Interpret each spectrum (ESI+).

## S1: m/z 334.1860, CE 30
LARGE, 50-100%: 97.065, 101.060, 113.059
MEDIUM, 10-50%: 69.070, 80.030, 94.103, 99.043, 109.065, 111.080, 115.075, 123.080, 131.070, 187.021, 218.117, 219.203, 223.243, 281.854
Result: Composition C15H28NO7+; not identified further. (p = 0.97). Elutes at 29.7 min.
Fragment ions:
69.070 C5H9+
97.065 C6H9O+
99.043 C5H7O2+
101.060 C5H9O2+
109.065 C7H9O+
111.080 C7H11O+
113.059 C6H9O2+
115.075 C6H11O2+
123.080 C8H11O+
131.070 C6H11O3+
218.117 C13H16NO2+

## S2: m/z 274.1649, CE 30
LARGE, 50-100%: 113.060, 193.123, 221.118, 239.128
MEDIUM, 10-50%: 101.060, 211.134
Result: Ion C13H24NO5+, likely [M+NH4]+ of C13H20O5; structure open. (p = 0.93). Elutes at 29.7 min.
Fragment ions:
101.060 C5H9O2+
113.060 C6H9O2+
193.123 C12H17O2+ (CH7NO3 lost)
221.118 C13H17O3+ (2 H2O + NH3 lost)
239.128 C13H19O4+ (H2O + NH3 lost)
Ranked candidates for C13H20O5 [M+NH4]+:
CC1CC(C)(C2OC(=O)C(C)C(O)C2C)OC1=O, p=0.19
CC(=O)C1(C)CC2(O)CC(C)(C(C)=O)OC2(C)O1, p=0.08
something else, p=0.73

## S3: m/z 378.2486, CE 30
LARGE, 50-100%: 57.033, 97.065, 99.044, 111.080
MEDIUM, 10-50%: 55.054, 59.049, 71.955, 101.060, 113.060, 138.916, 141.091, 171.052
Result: Composition C18H36NO7+; not identified further. (p = 0.97). Elutes at 29.7 min.
Fragment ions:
55.054 C4H7+
57.033 C3H5O+
59.049 C3H7O+
97.065 C6H9O+
99.044 C5H7O2+
101.060 C5H9O2+
111.080 C7H11O+
113.060 C6H9O2+
141.091 C8H13O2+
171.052 C7H9NO4+•

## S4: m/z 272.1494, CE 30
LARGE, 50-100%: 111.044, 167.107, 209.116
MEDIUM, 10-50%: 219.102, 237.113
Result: Composition C13H22NO5+; not identified further. (p = 0.98). Elutes at 29.7 min.
Fragment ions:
111.044 C6H7O2+
167.107 C10H15O2+
209.116 C12H17O3+ (CH5NO2 lost)
219.102 C13H15O3+ (2 H2O + NH3 lost)
237.113 C13H17O4+ (H2O + NH3 lost)

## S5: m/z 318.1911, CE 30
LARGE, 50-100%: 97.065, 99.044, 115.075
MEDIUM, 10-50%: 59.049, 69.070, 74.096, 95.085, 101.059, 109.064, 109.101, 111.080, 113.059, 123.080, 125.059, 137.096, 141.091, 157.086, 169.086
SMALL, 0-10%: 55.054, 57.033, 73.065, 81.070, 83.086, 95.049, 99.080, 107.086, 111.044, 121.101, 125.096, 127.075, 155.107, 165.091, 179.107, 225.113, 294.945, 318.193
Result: Composition C15H28NO6+; not identified further. (p = 0.98). Elutes at 29.7 min.
Fragment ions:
55.054 C4H7+
57.033 C3H5O+
59.049 C3H7O+
69.070 C5H9+
73.065 C4H9O+
81.070 C6H9+
83.086 C6H11+
95.049 C6H7O+
95.085 C7H11+
97.065 C6H9O+
99.044 C5H7O2+
99.080 C6H11O+
101.059 C5H9O2+
107.086 C8H11+
109.064 C7H9O+
109.101 C8H13+
111.044 C6H7O2+
111.080 C7H11O+
113.059 C6H9O2+
115.075 C6H11O2+
121.101 C9H13+
123.080 C8H11O+
125.059 C7H9O2+
125.096 C8H13O+
127.075 C7H11O2+
137.096 C9H13O+
141.091 C8H13O2+
155.107 C9H15O2+
157.086 C8H13O3+
165.091 C10H13O2+
169.086 C9H13O3+
225.113 C12H17O4+ (C3H11NO2 lost)
318.193 C15H28NO6+ precursor

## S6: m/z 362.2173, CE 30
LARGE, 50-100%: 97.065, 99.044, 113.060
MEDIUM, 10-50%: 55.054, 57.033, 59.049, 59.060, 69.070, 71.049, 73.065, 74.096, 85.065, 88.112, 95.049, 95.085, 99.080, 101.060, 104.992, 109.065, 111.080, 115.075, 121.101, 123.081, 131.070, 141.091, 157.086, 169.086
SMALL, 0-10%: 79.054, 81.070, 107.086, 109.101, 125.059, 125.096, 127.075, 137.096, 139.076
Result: Composition C17H32NO7+; not identified further. (p = 0.98). Elutes at 29.7 min.
Fragment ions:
55.054 C4H7+
57.033 C3H5O+
59.049 C3H7O+
69.070 C5H9+
71.049 C4H7O+
73.065 C4H9O+
79.054 C6H7+
81.070 C6H9+
85.065 C5H9O+
95.049 C6H7O+
95.085 C7H11+
97.065 C6H9O+
99.044 C5H7O2+
99.080 C6H11O+
101.060 C5H9O2+
107.086 C8H11+
109.065 C7H9O+
109.101 C8H13+
111.080 C7H11O+
113.060 C6H9O2+
115.075 C6H11O2+
121.101 C9H13+
123.081 C8H11O+
125.059 C7H9O2+
125.096 C8H13O+
127.075 C7H11O2+
131.070 C6H11O3+
137.096 C9H13O+
139.076 C8H11O2+
141.091 C8H13O2+
157.086 C8H13O3+
169.086 C9H13O3+

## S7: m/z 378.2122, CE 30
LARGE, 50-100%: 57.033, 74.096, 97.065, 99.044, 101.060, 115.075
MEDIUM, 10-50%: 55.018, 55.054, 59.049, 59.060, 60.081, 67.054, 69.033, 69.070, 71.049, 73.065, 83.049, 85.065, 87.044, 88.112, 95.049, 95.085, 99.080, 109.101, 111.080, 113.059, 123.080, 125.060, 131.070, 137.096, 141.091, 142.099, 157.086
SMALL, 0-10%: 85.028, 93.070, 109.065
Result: Composition C17H32NO8+; not identified further. (p = 0.91). Elutes at 29.8 min.
Fragment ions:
55.018 C3H3O+
55.054 C4H7+
57.033 C3H5O+
59.049 C3H7O+
67.054 C5H7+
69.033 C4H5O+
69.070 C5H9+
71.049 C4H7O+
73.065 C4H9O+
83.049 C5H7O+
85.028 C4H5O2+
85.065 C5H9O+
87.044 C4H7O2+
93.070 C7H9+
95.049 C6H7O+
95.085 C7H11+
97.065 C6H9O+
99.044 C5H7O2+
99.080 C6H11O+
101.060 C5H9O2+
109.065 C7H9O+
109.101 C8H13+
111.080 C7H11O+
113.059 C6H9O2+
115.075 C6H11O2+
123.080 C8H11O+
125.060 C7H9O2+
131.070 C6H11O3+
137.096 C9H13O+
141.091 C8H13O2+
157.086 C8H13O3+

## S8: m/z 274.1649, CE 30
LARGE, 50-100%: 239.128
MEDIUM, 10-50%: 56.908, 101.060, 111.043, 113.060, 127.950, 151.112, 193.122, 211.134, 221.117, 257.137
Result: Ion C13H24NO5+, likely [M+NH4]+ of C13H20O5; structure open. (p = 0.94). Elutes at 29.8 min.
Fragment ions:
101.060 C5H9O2+
111.043 C6H7O2+
113.060 C6H9O2+
151.112 C10H15O+
193.122 C12H17O2+ (CH7NO3 lost)
221.117 C13H17O3+ (2 H2O + NH3 lost)
239.128 C13H19O4+ (H2O + NH3 lost)
Ranked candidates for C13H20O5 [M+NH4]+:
CC1CC(C)(C2OC(=O)C(C)C(O)C2C)OC1=O, p=0.19
CC(=O)C1(C)CC2(O)CC(C)(C(C)=O)OC2(C)O1, p=0.08
something else, p=0.73

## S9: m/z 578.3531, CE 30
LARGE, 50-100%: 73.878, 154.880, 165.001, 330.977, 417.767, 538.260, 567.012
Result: No annotation. Elutes at 29.8 min.

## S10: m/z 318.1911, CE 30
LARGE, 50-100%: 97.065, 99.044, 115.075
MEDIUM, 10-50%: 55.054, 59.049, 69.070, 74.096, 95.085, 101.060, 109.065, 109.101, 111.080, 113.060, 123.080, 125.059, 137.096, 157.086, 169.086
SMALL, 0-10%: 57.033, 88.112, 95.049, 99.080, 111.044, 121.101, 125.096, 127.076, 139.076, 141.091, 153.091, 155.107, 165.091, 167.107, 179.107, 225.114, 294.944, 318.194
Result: Composition C15H28NO6+; not identified further. (p = 0.94). Elutes at 29.8 min.
Fragment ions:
55.054 C4H7+
57.033 C3H5O+
59.049 C3H7O+
69.070 C5H9+
95.049 C6H7O+
95.085 C7H11+
97.065 C6H9O+
99.044 C5H7O2+
99.080 C6H11O+
101.060 C5H9O2+
109.065 C7H9O+
109.101 C8H13+
111.044 C6H7O2+
111.080 C7H11O+
113.060 C6H9O2+
115.075 C6H11O2+
121.101 C9H13+
123.080 C8H11O+
125.059 C7H9O2+
125.096 C8H13O+
127.076 C7H11O2+
137.096 C9H13O+
139.076 C8H11O2+
141.091 C8H13O2+
153.091 C9H13O2+
155.107 C9H15O2+
157.086 C8H13O3+
165.091 C10H13O2+
167.107 C10H15O2+
169.086 C9H13O3+
318.194 C15H28NO6+ precursor

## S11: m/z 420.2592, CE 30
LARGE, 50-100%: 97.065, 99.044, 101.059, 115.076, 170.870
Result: Composition C20H38NO8+; not identified further. (p = 0.94). Elutes at 29.8 min.
Fragment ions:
97.065 C6H9O+
99.044 C5H7O2+
101.059 C5H9O2+
115.076 C6H11O2+

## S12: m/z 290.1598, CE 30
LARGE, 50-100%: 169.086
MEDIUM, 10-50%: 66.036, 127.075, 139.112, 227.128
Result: Composition C13H24NO6+; not identified further. (p = 0.95). Elutes at 29.8 min.
Fragment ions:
127.075 C7H11O2+
139.112 C9H15O+
169.086 C9H13O3+
227.128 C12H19O4+ (CH5NO2 lost)
Ranked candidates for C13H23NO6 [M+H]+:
diethyl 2-[(2S)-4-methyl-1-nitropentan-2-yl]propanedioate, CCOC(=O)C(C(=O)OCC)C(CC(C)C)C[N+](=O)[O-], p=0.26
something else, p=0.74

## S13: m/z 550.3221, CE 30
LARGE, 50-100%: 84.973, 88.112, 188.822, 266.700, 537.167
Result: No annotation. Elutes at 29.8 min.

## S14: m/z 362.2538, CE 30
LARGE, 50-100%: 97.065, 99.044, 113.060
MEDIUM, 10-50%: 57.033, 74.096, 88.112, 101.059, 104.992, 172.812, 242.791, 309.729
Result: Composition C18H36NO6+; not identified further. (p = 0.92). Elutes at 29.8 min.
Fragment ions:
57.033 C3H5O+
74.096 C4H12N+
88.112 C5H14N+
97.065 C6H9O+
99.044 C5H7O2+
101.059 C5H9O2+
113.060 C6H9O2+

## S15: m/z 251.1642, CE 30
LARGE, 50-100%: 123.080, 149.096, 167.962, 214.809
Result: Composition C15H23O3+; not identified further. (p = 0.95). Elutes at 29.8 min.
Fragment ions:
123.080 C8H11O+
149.096 C10H13O+

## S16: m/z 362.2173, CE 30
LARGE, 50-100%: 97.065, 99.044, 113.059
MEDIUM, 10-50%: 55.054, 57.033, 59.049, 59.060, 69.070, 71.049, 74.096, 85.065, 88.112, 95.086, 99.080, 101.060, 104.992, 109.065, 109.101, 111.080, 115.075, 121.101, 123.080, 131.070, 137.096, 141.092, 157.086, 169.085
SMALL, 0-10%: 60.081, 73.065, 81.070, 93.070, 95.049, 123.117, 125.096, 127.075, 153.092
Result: Composition C17H32NO7+; not identified further. (p = 0.98). Elutes at 29.8 min.
Fragment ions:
55.054 C4H7+
57.033 C3H5O+
59.049 C3H7O+
69.070 C5H9+
71.049 C4H7O+
73.065 C4H9O+
81.070 C6H9+
85.065 C5H9O+
93.070 C7H9+
95.049 C6H7O+
95.086 C7H11+
97.065 C6H9O+
99.044 C5H7O2+
99.080 C6H11O+
101.060 C5H9O2+
109.065 C7H9O+
109.101 C8H13+
111.080 C7H11O+
113.059 C6H9O2+
115.075 C6H11O2+
121.101 C9H13+
123.080 C8H11O+
123.117 C9H15+
125.096 C8H13O+
127.075 C7H11O2+
131.070 C6H11O3+
137.096 C9H13O+
141.092 C8H13O2+
153.092 C9H13O2+
157.086 C8H13O3+
169.085 C9H13O3+

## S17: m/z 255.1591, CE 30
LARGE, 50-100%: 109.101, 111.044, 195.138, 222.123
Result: Composition C14H23O4+; not identified further. (p = 0.90). Elutes at 29.8 min.
Fragment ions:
109.101 C8H13+
111.044 C6H7O2+
195.138 C12H19O2+ (C2H4O2 lost)

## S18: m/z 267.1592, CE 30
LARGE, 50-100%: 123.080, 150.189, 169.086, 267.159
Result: Composition C15H23O4+; not identified further. (p = 0.93). Elutes at 29.9 min.
Fragment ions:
123.080 C8H11O+
169.086 C9H13O3+ (C6H10O lost)
267.159 C15H23O4+ precursor

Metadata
Organism: Caenorhabditis elegans
Mass spectrometer: Thermo Orbitrap ID-X Tribrid
Sample: material: whole worms (day 1 adults); genotype: osm-8(dr170) ptr-23(dr180) double mutant; time: day 1 adult; medium: NGM plates with OP50, 51 mM NaCl; method: positive mode lipidomics, C18; chromatography: Reversed phase; Thermo Accucore Vanquish C18+ UHPLC (100 x 2.1mm, 1.5um)
Data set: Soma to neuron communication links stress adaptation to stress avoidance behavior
